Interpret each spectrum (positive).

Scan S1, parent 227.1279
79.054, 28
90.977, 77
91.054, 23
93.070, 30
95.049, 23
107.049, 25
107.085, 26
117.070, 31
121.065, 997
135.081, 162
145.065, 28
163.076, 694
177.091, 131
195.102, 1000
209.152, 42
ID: Ion C12H19O4+, likely [M+H]+ of C12H18O4; structure open. RT 517 s.
Peaks: 121.065: C8H9O+; 135.081: C9H11O+ (C3H8O3 lost); 163.076: C10H11O2+ (C2H8O2 lost); 177.091: C11H13O2+ (CH6O2 lost); 195.102: C11H15O3+ (CH4O lost)

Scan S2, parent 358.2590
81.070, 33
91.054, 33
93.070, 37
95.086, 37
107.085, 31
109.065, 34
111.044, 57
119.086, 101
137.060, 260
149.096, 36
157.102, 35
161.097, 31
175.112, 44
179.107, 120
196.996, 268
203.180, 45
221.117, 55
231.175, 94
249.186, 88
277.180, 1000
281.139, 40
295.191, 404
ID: Ion C19H36NO5+, likely [M+NH4]+ of C19H32O5; structure open. RT 525 s.
Peaks: 111.044: C6H7O2+; 119.086: C9H11+; 137.060: C8H9O2+; 175.112: C12H15O+; 179.107: C11H15O2+; 231.175: C16H23O+; 249.186: C16H25O2+; 277.180: C17H25O3+ (C2H11NO2 lost); 295.191: C17H27O4+ (C2H9NO lost)

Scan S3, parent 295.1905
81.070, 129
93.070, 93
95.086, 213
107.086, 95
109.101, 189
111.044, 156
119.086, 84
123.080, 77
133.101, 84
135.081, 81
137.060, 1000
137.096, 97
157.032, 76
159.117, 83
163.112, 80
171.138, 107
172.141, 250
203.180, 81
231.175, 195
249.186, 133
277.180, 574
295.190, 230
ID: Ion formula C17H27O4+; adduct and structure open. RT 526 s.
Peaks: 81.070: C6H9+; 93.070: C7H9+; 95.086: C7H11+; 107.086: C8H11+; 109.101: C8H13+; 111.044: C6H7O2+; 119.086: C9H11+; 123.080: C8H11O+; 133.101: C10H13+; 135.081: C9H11O+; 137.060: C8H9O2+; 137.096: C9H13O+; 159.117: C12H15+; 163.112: C11H15O+; 171.138: C10H19O2+; 203.180: C15H23+ (C2H4O4 lost); 231.175: C16H23O+ (CH2O2 + H2O lost); 277.180: C17H25O3+ (H2O lost); 295.190: C17H27O4+ (precursor)

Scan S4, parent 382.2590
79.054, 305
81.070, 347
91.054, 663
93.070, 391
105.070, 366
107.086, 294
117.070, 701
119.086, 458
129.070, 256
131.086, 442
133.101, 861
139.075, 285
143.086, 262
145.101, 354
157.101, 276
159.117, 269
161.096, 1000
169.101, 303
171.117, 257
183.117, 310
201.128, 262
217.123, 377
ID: Ion formula probably C21H36NO5+. RT 536 s.
Peaks: 79.054: C6H7+; 81.070: C6H9+; 91.054: C7H7+; 93.070: C7H9+; 105.070: C8H9+; 107.086: C8H11+; 117.070: C9H9+; 119.086: C9H11+; 129.070: C10H9+; 131.086: C10H11+; 133.101: C10H13+; 139.075: C8H11O2+; 143.086: C11H11+; 145.101: C11H13+; 157.101: C12H13+; 159.117: C12H15+; 161.096: C11H13O+; 169.101: C13H13+; 171.117: C13H15+; 183.117: C14H15+; 201.128: C14H17O+

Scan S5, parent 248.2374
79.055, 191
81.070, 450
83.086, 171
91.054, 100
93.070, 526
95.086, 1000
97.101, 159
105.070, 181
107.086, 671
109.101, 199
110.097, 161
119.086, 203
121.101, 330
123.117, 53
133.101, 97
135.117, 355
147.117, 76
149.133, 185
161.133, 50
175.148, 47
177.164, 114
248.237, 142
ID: Ion formula C17H30N+; adduct and structure open. RT 543 s.
Peaks: 79.055: C6H7+; 81.070: C6H9+; 83.086: C6H11+; 91.054: C7H7+; 93.070: C7H9+; 95.086: C7H11+; 97.101: C7H13+; 105.070: C8H9+; 107.086: C8H11+; 109.101: C8H13+; 110.097: C7H12N+; 119.086: C9H11+; 121.101: C9H13+; 123.117: C9H15+; 133.101: C10H13+; 135.117: C10H15+; 147.117: C11H15+; 149.133: C11H17+ (C6H13N lost); 161.133: C12H17+ (C5H13N lost); 175.148: C13H19+ (C4H11N lost); 177.164: C13H21+ (C4H9N lost); 248.237: C17H30N+ (precursor)

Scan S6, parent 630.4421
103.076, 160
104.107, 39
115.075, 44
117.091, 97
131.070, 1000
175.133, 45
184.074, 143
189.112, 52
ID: Ion C30H64NO12+, likely [M+NH4]+ of C30H60O12; structure open. RT 547 s.
Structure candidates for C30H60O12 [M+NH4]+, most likely first: CC(O)COC(C)COC(C)COC(C)COC(C)COC(C)COC(C)COC(C)COC(C)COC(C)C(=O)O (in silico) 9%; CC(O)COC(C)COC(C)COC(C)COC(C)COC(C)COC(C)COC(C)COC(C)COCCC(=O)O 6%; none of these 85%
Peaks: 103.076: C5H11O2+; 115.075: C6H11O2+; 117.091: C6H13O2+; 131.070: C6H11O3+; 175.133: C9H19O3+; 184.074: C9H12O4+•; 189.112: C9H17O4+

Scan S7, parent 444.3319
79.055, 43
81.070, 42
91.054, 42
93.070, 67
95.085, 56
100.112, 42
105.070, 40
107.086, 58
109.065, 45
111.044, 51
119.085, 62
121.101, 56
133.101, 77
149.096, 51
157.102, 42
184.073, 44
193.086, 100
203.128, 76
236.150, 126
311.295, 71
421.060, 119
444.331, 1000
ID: lyso-DGTS or lyso-DGTA betaine lipid; LDGTS 14:1; C24H45NO6; [M+H]+. RT 550 s.
Peaks: 79.055: C6H7+; 81.070: C6H9+; 91.054: C7H7+; 93.070: C7H9+; 95.085: C7H11+; 100.112: C6H14N+; 105.070: C8H9+; 107.086: C8H11+; 109.065: C7H9O+; 111.044: C6H7O2+; 119.085: C9H11+; 121.101: C9H13+; 133.101: C10H13+; 149.096: C10H13O+; 157.102: C12H13+; 193.086: C11H13O3+; 203.128: C10H19O4+; 236.150: C10H22NO5+; 311.295: C20H39O2+; 444.331: C24H46NO6+ (precursor)

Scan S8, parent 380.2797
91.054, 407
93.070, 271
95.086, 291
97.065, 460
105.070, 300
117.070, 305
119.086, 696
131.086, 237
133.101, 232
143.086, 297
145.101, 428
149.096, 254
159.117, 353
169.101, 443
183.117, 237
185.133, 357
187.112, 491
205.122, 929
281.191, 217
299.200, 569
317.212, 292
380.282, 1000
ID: No confident match or formula. RT 550 s.

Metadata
Source given for the study: Ocean Environmental Samples
Mass spectrometer: Q Exactive
Study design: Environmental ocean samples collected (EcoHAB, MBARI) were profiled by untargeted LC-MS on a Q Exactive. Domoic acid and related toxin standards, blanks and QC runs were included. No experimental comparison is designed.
Method: Q Exactive
Study: 220420 EcoHABMBARI0421 EnvMetabOrbi
